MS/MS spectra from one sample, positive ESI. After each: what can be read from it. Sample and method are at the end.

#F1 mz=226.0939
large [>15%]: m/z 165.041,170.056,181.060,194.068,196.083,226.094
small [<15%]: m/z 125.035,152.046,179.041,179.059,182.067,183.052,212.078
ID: Likely formula C8H11N5O3 ([M+H]+, ion C8H12N5O3+). Class: Imidazopyrimidines. Confidence 0.98. RT 2.8 min.
Peak formulas, by exact mass: 226.094: C8H12N5O3+ (precursor); 196.083: C7H10N5O2+ (loss of CH2O); 194.068: C7H8N5O2+ (loss of CH4O); 183.052: C6H7N4O3+ (loss of C2H5N); 181.060: C6H7N5O2+•; 170.056: C6H8N3O3+ (loss of C2H4N2); 165.041: C6H5N4O2+ (loss of C2H7NO); 152.046: C6H6N3O2+ (loss of C2H6N2O); 125.035: C5H5N2O2+

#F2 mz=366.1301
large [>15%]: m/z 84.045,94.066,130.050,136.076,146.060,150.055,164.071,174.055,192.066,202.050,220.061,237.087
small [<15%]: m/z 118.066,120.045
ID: Likely formula C16H19N3O7 ([M+H]+, ion C16H20N3O7+). Confidence 1.00. RT 3.1 min.
Structure candidates for C16H19N3O7 [M+H]+, most likely first: NC(CCC(=O)NC(CC(=O)c1ccccc1NC=O)C(=O)O)C(=O)O (in silico) (15%); something else (85%)
Peak formulas, by exact mass: 237.087: C11H13N2O4+; 220.061: C11H10NO4+; 202.050: C11H8NO3+; 192.066: C10H10NO3+; 174.055: C10H8NO2+; 164.071: C9H10NO2+; 150.055: C8H8NO2+; 146.060: C9H8NO+; 136.076: C8H10NO+; 130.050: C5H8NO3+; 120.045: C7H6NO+; 118.066: C8H8N+; 94.066: C6H8N+; 84.045: C4H6NO+

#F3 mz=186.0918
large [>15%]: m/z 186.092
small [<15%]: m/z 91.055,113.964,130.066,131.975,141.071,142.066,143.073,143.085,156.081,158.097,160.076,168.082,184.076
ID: Precursor ion composition C12H12NO+; no structure assigned. RT 3.2 min.
Peak formulas, by exact mass: 186.092: C12H12NO+ (precursor); 168.082: C12H10N+ (loss of H2O); 160.076: C10H10NO+ (loss of C2H2); 158.097: C11H12N+ (loss of CO); 156.081: C11H10N+ (loss of CH2O); 143.085: C11H11+ (loss of HNCO); 143.073: C10H9N+•; 142.066: C10H8N+ (loss of C2H4O); 141.071: C11H9+ (loss of CH3NO); 130.066: C9H8N+ (loss of C3H4O); 91.055: C7H7+ (loss of C5H5NO)

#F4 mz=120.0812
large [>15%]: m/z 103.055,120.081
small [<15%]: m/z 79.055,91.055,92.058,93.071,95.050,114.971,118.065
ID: The ion is C8H10N+. May be an in-source fragment. Confidence 1.00. RT 3.2 min.
Peak formulas, by exact mass: 120.081: C8H10N+ (precursor); 103.055: C8H7+ (loss of NH3); 93.071: C7H9+ (loss of HCN); 91.055: C7H7+ (loss of CH3N)

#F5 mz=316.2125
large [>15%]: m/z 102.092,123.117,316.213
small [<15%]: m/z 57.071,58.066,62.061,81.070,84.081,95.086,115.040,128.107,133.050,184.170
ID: Likely formula C16H29NO5 ([M+H]+, ion C16H30NO5+). Class: Fatty Acyls. Confidence 0.91. RT 2.7 min.
Structure candidates for C16H29NO5 [M+H]+, most likely first: COC(=O)CCC(=O)OCCN1C(C)(C)CC(O)CC1(C)C (11%); CC1(C)CC(OC(=O)CCCC(=O)O)CC(C)(C)N1CCO (in silico) (3%); COC(=O)CCC(=O)OC1CC(C)(C)N(CCO)C(C)(C)C1 (in silico) (3%); something else (83%)
Peak formulas, by exact mass: 316.213: C16H30NO5+ (precursor); 123.117: C9H15+; 115.040: C5H7O3+; 102.092: C5H12NO+; 81.070: C6H9+; 62.061: C2H8NO+

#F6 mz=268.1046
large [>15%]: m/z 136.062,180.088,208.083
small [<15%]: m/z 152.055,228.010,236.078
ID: Likely formula C10H13N5O4 ([M+H]+, ion C10H14N5O4+). Confidence 0.92. RT 2.8 min.
Structure candidates for C10H13N5O4 [M+H]+, most likely first: methyl (2R,3R)-4-(6-aminopurin-9-yl)-2,3-dihydroxybutanoate, COC(=O)C(O)C(O)Cn1cnc2c(N)ncnc21 (7%); Adenosine, Nc1ncnc2c1ncn2C1OC(CO)C(O)C1O (5%); CN1CC(C(=O)C(O)CO)=Nc2c1[nH]c(N)nc2=O (in silico) (3%); something else (85%)
Peak formulas, by exact mass: 236.078: C9H10N5O3+ (loss of CH4O); 208.083: C8H10N5O2+ (loss of C2H4O2); 180.088: C7H10N5O+ (loss of C3H4O3)

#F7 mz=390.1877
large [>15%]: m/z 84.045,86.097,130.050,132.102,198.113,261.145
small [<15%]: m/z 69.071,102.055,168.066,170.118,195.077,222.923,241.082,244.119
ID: Likely formula C16H27N3O8 ([M+H]+, ion C16H28N3O8+). Confidence 1.00. RT 3.1 min.
Structure candidates for C16H27N3O8 [M+H]+, most likely first: CC(C)CC(NC(=O)CCC(NC(=O)CCC(N)C(=O)O)C(=O)O)C(=O)O (in silico) (19%); something else (81%)
Peak formulas, by exact mass: 261.145: C11H21N2O5+; 244.119: C11H18NO5+; 198.113: C10H16NO3+; 170.118: C9H16NO2+; 132.102: C6H14NO2+; 130.050: C5H8NO3+; 102.055: C4H8NO2+; 86.097: C5H12N+; 84.045: C4H6NO+

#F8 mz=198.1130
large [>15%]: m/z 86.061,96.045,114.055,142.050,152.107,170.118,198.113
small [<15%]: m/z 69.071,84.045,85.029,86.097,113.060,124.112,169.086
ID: The ion is C10H16NO3+. Confidence 0.99. RT 2.5 min.
Peak formulas, by exact mass: 198.113: C10H16NO3+ (precursor); 170.118: C9H16NO2+ (loss of CO); 169.086: C9H13O3+ (loss of CH3N); 152.107: C9H14NO+ (loss of CH2O2); 142.050: C6H8NO3+ (loss of C4H8); 124.112: C8H14N+ (loss of C2H2O3); 114.055: C5H8NO2+ (loss of C5H8O); 113.060: C6H9O2+ (loss of C4H7NO); 96.045: C5H6NO+; 86.097: C5H12N+; 86.061: C4H8NO+; 85.029: C4H5O2+; 84.045: C4H6NO+; 69.071: C5H9+

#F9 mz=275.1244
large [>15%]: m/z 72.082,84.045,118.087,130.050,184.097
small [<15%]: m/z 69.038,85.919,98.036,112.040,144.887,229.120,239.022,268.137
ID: Likely formula C11H18N2O6 ([M+H]+, ion C11H19N2O6+). Class: Carboxylic acids and derivatives. Confidence 0.98. RT 2.7 min.
Structure candidates for C11H18N2O6 [M+H]+, most likely first: CC(C)C(NC(=O)CCC(NC=O)C(=O)O)C(=O)O (in silico) (19%); something else (81%)
Peak formulas, by exact mass: 229.120: C10H17N2O4+ (loss of CH2O2); 184.097: C9H14NO3+ (loss of C2H5NO3); 130.050: C5H8NO3+; 118.087: C5H12NO2+; 112.040: C5H6NO2+; 84.045: C4H6NO+; 72.082: C4H10N+

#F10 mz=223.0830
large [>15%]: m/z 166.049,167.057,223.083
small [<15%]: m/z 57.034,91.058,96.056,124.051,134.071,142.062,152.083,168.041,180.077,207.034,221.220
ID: Likely formula C9H10N4O3 ([M+H]+, ion C9H11N4O3+). Confidence 1.00. RT 2.9 min.
Structure candidates for C9H10N4O3 [M+H]+, most likely first: CCC(=O)C1=NC2C(O)=NC(O)=NC2=NC1 (in silico) (14%); something else (86%)
Peak formulas, by exact mass: 223.083: C9H11N4O3+ (precursor); 167.057: C6H7N4O2+ (loss of C3H4O); 166.049: C6H6N4O2+•; 124.051: C5H6N3O+ (loss of C4H5NO2); 57.034: C3H5O+

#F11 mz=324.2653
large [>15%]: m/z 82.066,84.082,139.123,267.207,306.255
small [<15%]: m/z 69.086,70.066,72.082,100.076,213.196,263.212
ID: The ion is C18H34N3O2+. Confidence 0.99. RT 2.5 min.
Peak formulas, by exact mass: 306.255: C18H32N3O+ (loss of H2O); 139.123: C8H15N2+; 100.076: C5H10NO+; 84.082: C5H10N+; 82.066: C5H8N+; 72.082: C4H10N+; 70.066: C4H8N+

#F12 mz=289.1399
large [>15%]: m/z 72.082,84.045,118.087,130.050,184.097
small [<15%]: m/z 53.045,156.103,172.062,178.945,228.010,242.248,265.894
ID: Likely formula C12H20N2O6 ([M+H]+, ion C12H21N2O6+). Class: Carboxylic acids and derivatives. Confidence 0.99. RT 3.1 min.
Structure candidates for C12H20N2O6 [M+H]+, most likely first: CC(=O)NC(CCC(=O)NC(C(=O)O)C(C)C)C(=O)O (in silico) (22%); something else (78%)
Peak formulas, by exact mass: 184.097: C9H14NO3+; 172.062: C7H10NO4+; 156.103: C8H14NO2+; 130.050: C5H8NO3+; 118.087: C5H12NO2+; 84.045: C4H6NO+; 72.082: C4H10N+

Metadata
Source: Synechococcus elongatus
Acquired on: Q Exactive HF
Genotype: cutA knockout
Treatment: CutA protein flow injection
Extract: 80% methanol
Title: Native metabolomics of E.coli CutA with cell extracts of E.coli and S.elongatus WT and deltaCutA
Tags: CutA, native metabolomics
